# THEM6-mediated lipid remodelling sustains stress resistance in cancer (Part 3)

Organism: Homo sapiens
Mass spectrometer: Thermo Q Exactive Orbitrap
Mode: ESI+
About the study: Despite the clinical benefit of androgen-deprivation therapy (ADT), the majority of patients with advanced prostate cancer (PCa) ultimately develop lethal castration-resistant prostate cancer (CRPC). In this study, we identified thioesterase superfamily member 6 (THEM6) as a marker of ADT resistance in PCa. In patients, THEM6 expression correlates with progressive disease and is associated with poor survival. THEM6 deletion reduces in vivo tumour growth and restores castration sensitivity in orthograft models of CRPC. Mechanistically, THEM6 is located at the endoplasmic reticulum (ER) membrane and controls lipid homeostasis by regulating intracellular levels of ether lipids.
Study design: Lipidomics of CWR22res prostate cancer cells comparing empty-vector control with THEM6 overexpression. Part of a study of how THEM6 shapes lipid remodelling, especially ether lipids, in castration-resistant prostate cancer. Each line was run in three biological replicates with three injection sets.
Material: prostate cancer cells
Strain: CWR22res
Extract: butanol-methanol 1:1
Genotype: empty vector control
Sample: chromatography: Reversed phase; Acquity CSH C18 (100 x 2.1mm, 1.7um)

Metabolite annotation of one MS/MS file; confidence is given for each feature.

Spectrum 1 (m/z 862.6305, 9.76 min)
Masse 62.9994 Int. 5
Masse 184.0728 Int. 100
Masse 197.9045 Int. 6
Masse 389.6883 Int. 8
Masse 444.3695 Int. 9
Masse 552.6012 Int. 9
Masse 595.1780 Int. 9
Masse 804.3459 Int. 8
Level 3: PC 42:6 | C50H88NO8P | [M+H]+. Only the total of carbons and double bonds is known.

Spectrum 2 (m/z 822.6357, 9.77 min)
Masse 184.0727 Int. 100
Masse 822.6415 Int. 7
ether phosphatidylcholine; PC O-40:5; C48H88NO7P; [M+H]+.

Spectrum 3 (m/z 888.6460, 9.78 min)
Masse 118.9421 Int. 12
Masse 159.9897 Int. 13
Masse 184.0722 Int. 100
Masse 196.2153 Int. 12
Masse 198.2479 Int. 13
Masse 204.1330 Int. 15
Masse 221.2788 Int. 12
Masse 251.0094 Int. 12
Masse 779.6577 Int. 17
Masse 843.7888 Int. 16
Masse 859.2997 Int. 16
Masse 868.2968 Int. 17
Peaks explained: 251.0094 C11H8O5P+, 184.0722 C5H15NO4P+. [M+H]+ of PC 44:7, C52H90NO8P (rule-based lipid annotation).

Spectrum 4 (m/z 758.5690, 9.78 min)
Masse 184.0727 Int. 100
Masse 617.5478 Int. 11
Fragment formulas: 617.5478 C40H73O4+, 184.0727 C5H15NO4P+. The ion is C42H81NO8P+. Confidence 0.99.

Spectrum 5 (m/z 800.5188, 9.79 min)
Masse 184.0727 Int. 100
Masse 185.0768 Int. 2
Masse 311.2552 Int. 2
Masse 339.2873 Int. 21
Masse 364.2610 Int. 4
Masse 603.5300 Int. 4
Fragments: 339.2873 C21H39O3+, 184.0727 C5H15NO4P+. Fragments are those of a phosphatidylcholine. Mass fits PC 38:9, C46H74NO8P, as [M+H]+.

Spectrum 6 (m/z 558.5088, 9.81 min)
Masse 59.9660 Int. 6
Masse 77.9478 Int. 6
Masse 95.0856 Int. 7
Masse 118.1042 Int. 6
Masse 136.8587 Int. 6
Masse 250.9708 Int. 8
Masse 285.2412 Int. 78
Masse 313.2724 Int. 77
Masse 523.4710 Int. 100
Assigned ions: 523.4710 C33H63O4+, 313.2724 C19H37O3+, 285.2412 C17H33O3+, 95.0856 C7H11+. [M+NH4]+ of DG 14:0_16:0, C33H64O5 (rule-based lipid annotation).

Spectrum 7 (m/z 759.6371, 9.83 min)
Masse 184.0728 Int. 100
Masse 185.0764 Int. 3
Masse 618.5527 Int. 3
[M+H]+ of SM 38:1;O2, C43H87N2O6P. Confidence 1.00.

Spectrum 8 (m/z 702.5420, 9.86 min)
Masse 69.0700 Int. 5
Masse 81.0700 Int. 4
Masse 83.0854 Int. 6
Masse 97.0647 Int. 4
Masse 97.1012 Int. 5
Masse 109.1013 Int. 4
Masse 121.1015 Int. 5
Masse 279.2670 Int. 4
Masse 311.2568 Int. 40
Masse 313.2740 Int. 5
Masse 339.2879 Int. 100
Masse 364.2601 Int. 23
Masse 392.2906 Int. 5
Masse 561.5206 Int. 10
Assigned ions: 561.5206 C37H69O3+, 392.2906 C20H43NO4P+, 364.2601 C18H39NO4P+, 339.2879 C21H39O3+, 311.2568 C19H35O3+, 83.0854 C6H11+. C39H77NO7P+; most likely C39H76NO7P as [M+H]+. No structure assigned. Confidence 0.96.

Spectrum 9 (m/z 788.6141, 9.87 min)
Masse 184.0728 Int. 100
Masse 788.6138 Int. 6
C44H87NO8P+; most likely C44H86NO8P as [M+H]+. No structure assigned. Class: Glycerophospholipids. Confidence 0.95.

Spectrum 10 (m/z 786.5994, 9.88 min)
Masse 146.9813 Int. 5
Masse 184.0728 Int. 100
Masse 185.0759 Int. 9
The ion is C44H85NO8P+. Confidence 1.00.

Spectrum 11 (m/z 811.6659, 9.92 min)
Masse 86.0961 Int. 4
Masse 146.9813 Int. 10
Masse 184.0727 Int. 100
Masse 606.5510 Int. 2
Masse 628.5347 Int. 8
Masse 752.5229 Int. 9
Fragments: 184.0727 C5H15NO4P+, 86.0961 C5H12N+. [M+H]+ of SM 42:3;O2, C47H91N2O6P. Confidence 0.99.

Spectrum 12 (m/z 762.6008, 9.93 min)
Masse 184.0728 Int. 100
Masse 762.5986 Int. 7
C42H85NO8P+; most likely C42H84NO8P as [M+H]+. No structure assigned. Confidence 0.99.

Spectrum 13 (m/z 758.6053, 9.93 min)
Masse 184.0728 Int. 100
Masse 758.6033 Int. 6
C43H85NO7P+; most likely C43H84NO7P as [M+H]+. No structure assigned. Class: Glycerophospholipids. Confidence 0.98.

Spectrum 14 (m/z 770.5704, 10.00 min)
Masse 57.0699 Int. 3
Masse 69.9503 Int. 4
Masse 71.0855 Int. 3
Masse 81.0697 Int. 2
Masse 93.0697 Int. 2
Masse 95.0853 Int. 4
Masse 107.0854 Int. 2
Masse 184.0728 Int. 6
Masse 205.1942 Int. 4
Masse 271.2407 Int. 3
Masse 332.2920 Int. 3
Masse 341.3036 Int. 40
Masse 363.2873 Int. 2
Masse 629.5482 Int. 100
Assigned ions: 629.5482 C41H73O4+, 341.3036 C21H41O3+, 184.0728 C5H15NO4P+. The ion is C43H81NO8P+. Confidence 1.00.

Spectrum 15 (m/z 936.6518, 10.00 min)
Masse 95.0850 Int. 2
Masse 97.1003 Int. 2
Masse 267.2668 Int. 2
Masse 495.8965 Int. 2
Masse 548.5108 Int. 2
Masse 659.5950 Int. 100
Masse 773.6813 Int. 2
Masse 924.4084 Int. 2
PI 40:2, C49H91O13P, [M+NH4]+; phosphatidylinositol by its class-specific fragments.

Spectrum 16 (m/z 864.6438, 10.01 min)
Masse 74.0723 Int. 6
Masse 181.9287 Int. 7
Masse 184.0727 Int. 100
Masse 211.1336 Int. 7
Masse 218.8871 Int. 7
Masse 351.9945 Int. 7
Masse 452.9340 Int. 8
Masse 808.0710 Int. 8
phosphatidylcholine; PC 42:5; C50H90NO8P; [M+H]+.

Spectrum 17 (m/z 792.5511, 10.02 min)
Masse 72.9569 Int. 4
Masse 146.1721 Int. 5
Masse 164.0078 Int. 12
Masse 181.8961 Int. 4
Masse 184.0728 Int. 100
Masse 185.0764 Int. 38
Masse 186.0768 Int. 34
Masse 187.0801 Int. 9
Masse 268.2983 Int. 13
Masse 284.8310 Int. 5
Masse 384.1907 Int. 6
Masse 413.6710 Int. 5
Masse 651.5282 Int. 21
The ion is C43H80NNaO8P+. Another ion of the same compound would help confirm this. Confidence 0.98.

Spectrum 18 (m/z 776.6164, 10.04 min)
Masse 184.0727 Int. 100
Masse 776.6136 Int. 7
[M+H]+ of PC 35:0, C43H86NO8P. Confidence 1.00.

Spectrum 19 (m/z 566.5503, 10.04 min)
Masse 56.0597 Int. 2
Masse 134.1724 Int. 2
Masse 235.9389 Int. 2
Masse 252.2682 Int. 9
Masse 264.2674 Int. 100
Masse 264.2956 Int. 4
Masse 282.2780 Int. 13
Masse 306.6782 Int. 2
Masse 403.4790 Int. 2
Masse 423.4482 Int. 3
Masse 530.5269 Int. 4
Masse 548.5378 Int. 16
Fragment formulas: 548.5378 C36H70NO2+, 282.2780 C18H36NO+, 264.2674 C18H34N+. [M+H]+ of Cer 18:1;O2/18:0, C36H71NO3 (rule-based lipid annotation).

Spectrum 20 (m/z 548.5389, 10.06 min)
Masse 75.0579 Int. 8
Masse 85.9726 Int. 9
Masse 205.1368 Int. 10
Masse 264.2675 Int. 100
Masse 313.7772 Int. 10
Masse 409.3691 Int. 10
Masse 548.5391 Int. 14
Tentative composition C36H70NO2+. Class: Sphingolipids. Confidence 0.73.

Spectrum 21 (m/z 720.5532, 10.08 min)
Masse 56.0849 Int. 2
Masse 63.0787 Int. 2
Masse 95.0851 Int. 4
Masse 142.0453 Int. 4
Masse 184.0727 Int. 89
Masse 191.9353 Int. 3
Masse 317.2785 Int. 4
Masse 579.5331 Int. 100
Assigned ions: 579.5331 C37H71O4+, 184.0727 C5H15NO4P+, 95.0851 C7H11+. The ion is C39H79NO8P+. Class: Glycerophospholipids. Confidence 0.99.

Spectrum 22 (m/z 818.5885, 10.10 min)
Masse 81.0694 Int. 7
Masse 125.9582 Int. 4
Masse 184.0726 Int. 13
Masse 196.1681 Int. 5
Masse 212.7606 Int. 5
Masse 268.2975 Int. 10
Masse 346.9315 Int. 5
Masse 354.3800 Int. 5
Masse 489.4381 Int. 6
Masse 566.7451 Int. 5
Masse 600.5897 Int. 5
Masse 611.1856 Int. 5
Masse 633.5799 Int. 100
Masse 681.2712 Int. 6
Main product ions: 633.5799 C41H77O4+, 600.5897 C37H78NO4+, 196.1681 C12H22NO+, 81.0694 C6H9+. [M+H]+ of PS 38:1, C44H84NO10P (rule-based lipid annotation).

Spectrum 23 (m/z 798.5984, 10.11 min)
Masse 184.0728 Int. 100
The ion is C45H85NO8P+. Confidence 0.99.

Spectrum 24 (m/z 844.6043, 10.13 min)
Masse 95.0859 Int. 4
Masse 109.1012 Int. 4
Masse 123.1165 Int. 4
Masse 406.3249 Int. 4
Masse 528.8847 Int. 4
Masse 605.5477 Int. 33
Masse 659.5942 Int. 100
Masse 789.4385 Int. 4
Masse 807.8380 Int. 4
Fragments: 659.5942 C43H79O4+, 605.5477 C39H73O4+. PS 40:2, C46H86NO10P, [M+H]+; phosphatidylserine by its class-specific fragments.

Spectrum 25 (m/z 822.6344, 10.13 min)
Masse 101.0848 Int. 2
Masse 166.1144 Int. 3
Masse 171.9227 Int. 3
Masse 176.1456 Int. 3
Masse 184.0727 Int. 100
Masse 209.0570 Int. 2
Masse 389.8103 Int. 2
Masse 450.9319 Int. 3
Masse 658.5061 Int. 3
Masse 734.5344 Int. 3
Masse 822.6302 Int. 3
Level 3: PC O-40:5 | C48H88NO7P | [M+H]+.

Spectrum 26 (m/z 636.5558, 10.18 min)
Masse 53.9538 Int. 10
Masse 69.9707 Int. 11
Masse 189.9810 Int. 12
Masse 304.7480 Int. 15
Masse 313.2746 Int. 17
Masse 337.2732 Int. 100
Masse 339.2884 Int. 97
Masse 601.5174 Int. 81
Fragments: 601.5174 C39H69O4+, 339.2884 C21H39O3+, 337.2732 C21H37O3+. diacylglycerol; DG 18:1_18:2; C39H70O5; [M+NH4]+. Double-bond positions are not determined.

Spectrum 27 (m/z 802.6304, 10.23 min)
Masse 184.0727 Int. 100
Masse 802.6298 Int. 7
C45H89NO8P+; most likely C45H88NO8P as [M+H]+. No structure assigned. Confidence 1.00.

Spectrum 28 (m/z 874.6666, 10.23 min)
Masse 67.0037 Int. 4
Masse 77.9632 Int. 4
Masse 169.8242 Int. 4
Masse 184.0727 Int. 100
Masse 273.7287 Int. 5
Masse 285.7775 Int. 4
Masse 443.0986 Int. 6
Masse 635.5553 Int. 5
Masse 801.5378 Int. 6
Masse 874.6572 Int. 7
[M+H]+ of PC O-44:7, C52H92NO7P (rule-based lipid annotation). Sum composition; the individual chains are not resolved.

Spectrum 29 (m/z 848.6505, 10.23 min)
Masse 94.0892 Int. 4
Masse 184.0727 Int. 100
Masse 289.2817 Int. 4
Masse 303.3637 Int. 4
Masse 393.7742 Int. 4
[M+H]+ of PC O-42:6, C50H90NO7P (rule-based lipid annotation).

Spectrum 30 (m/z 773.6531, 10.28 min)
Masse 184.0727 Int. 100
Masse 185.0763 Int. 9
[M+H]+ of SM 39:1;O2, C44H89N2O6P. Confidence 0.97.
